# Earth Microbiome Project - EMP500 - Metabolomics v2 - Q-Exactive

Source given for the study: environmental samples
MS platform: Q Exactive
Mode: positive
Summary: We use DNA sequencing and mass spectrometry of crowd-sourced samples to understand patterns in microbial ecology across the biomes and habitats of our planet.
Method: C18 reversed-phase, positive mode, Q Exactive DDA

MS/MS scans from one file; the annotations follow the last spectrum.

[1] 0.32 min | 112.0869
68.0498 28
70.0654 39
70.9799 52
83.0604 76 C4H7N2+
84.0114 29
88.9902 107
95.0603 999 C5H7N2+
102.0218 181
107.0008 319
112.0868 283 C5H10N3+ precursor
[2] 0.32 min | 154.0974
95.0603 999 C5H7N2+
100.0243 47
112.0868 282 C5H10N3+
113.0083 37
123.0916 67
131.0189 314
136.0868 203 C7H10N3+
144.0502 24
145.0867 38
149.0295 73
154.0978 335 C7H12N3O+ precursor
[3] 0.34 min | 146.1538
60.0812 270 C3H10N+
69.0701 147 C5H9+
72.0810 65 C4H10N+
84.0808 103 C5H10N+
86.0965 497 C5H12N+
87.0440 63
87.0805 53 C5H11O+
100.0243 109
105.0032 51
113.9638 46
118.0348 71
128.0191 204
130.0862 36
146.1538 999 C8H20NO+ precursor
[4] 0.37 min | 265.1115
60.0812 45 C3H10N+
70.0654 36
81.0449 42 C4H5N2+
84.0809 38
95.0604 37
122.0712 999 C6H8N3+
126.0248 36
134.0044 38
144.0477 305 C6H10NOS+
166.0726 59
167.0756 36
185.0983 77
218.9824 60
265.1118 121 C12H17N4OS+ precursor
[5] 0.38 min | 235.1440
86.0601 999 C4H8NO+
116.0704 45 C5H10NO2+
150.0912 459 C9H12NO+
235.1439 346 C13H19N2O2+ precursor
[6] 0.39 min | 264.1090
60.0811 25
99.0439 51 C5H7O2+
114.1026 50
166.0722 999 C6H8N5O+
185.0976 50
206.1041 21
236.1142 103 C10H14N5O2+
264.1089 829 C11H14N5O3+ precursor
[7] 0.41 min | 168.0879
95.0603 257 C5H7N2+
109.0759 80
112.0869 98 C5H10N3+
126.0661 999 C5H8N3O+
130.9818 38
144.9973 74
150.1025 70
151.0613 795 C6H7N4O+
168.0880 507 C6H10N5O+ precursor
[8] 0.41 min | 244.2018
51.0775 21
70.0654 70 C4H8N+
72.0809 60 C4H10N+
84.0806 49 C5H10N+
86.0601 34
100.0756 966 C5H10NO+
114.0912 618 C6H12NO+
128.1074 138 C7H14NO+
145.1326 42 C7H17N2O+
200.1040 165
218.7875 30
220.7910 31
227.1756 55 C12H23N2O2+
244.2016 999 C12H26N3O2+ precursor
[9] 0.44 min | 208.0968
86.0597 51 C4H8NO+
101.9540 34
108.0807 63 C7H10N+
117.0695 51 C9H9+
120.0805 105 C8H10N+
134.0965 50 C9H12N+
145.0647 155 C10H9O+
148.0759 47 C9H10NO+
149.0592 72 C9H9O2+
162.0911 999 C10H12NO+
164.1069 70 C10H14NO+
190.0858 137 C11H12NO2+
202.0773 35
208.0962 731 C11H14NO3+ precursor
[10] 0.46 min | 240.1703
58.0656 106 C3H8N+
72.0810 999 C4H10N+
82.0653 213 C5H8N+
84.0808 239 C5H10N+
87.0758 53
98.0969 59 C6H12N+
112.1121 123 C7H14N+
122.0967 65 C8H12N+
140.0345 289
179.1541 443 C11H19N2+
196.1811 230 C11H22N3+
223.1438 242 C12H19N2O2+
236.8739 53
240.1699 257 C12H22N3O2+ precursor
[11] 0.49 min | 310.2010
62.8839 49
70.0654 98 C4H8N+
96.0806 769 C6H10N+
98.0963 89 C6H12N+
146.1180 60 C7H16NO2+
154.1225 773 C9H16NO+
234.1480 124 C14H20NO2+
252.1585 320 C14H22NO3+
292.1914 104 C17H26NO3+
310.2017 999 C17H28NO4+ precursor
[12] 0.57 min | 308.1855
81.9788 50
86.9665 55
96.0806 496 C6H10N+
154.1225 999 C9H16NO+
170.1173 116 C9H16NO2+
183.8691 66
250.1424 111
308.1851 273 C17H26NO4+ precursor

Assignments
1 (112.0869): The ion is C5H10N3+. Class: Organonitrogen compounds. Possibly formed in the source. Confidence 1.00.
2 (154.0974): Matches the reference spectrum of N-Acetylhistamine. Formula C7H11N3O, ion [M+H]+, structure CC(=O)NCCc1c[nH]cn1. Belongs to Carboxylic acids and derivatives.
3 (146.1538): The ion is C8H20NO+.
Chance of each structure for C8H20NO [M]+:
  2-hydroxypentyl(trimethyl)azanium, CCCC(O)C[N+](C)(C)C (0.39)
  5-hydroxypentyl(trimethyl)azanium, C[N+](C)(C)CCCCCO (0.19)
  (3-hydroxy-2-methylbutyl)-trimethylazanium, CC(O)C(C)C[N+](C)(C)C (0.05)
  not listed (0.37)
4 (265.1115): The ion is C12H17N4OS+. Confidence 1.00.
5 (235.1440): Likely formula C13H18N2O2 ([M+H]+, ion C13H19N2O2+).
6 (264.1090): Likely formula C11H13N5O3 ([M+H]+, ion C11H14N5O3+).
7 (168.0879): Likely formula C6H9N5O ([M+H]+, ion C6H10N5O+).
Chance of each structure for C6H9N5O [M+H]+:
  2-(4-methyl-6-oxo-1H-pyrimidin-2-yl)guanidine, Cc1cc(=O)[nH]c(N=C(N)N)n1 (0.46)
  2-Amino-2,3,6,7-tetrahydro-1H-pteridin-4-one, NC1NC(=O)C2=NCCN=C2N1 (0.12)
  Cc1cnc(N=C(N)N)[nH]c1=O (in silico) (0.03)
  not listed (0.39)
8 (244.2018): The ion is C12H26N3O2+. Confidence 1.00.
9 (208.0968): Likely formula C11H13NO3 ([M+H]+, ion C11H14NO3+).
10 (240.1703): Likely formula C12H21N3O2 ([M+H]+, ion C12H22N3O2+). Class: Pyrroles.
Chance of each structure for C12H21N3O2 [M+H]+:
  NCCCCNCCCn1cccc1C(=O)O (in silico) (0.14)
  not listed (0.86)
11 (310.2010): The ion is C17H28NO4+. Confidence 0.98.
12 (308.1855): The ion is C17H26NO4+. Confidence 0.98.
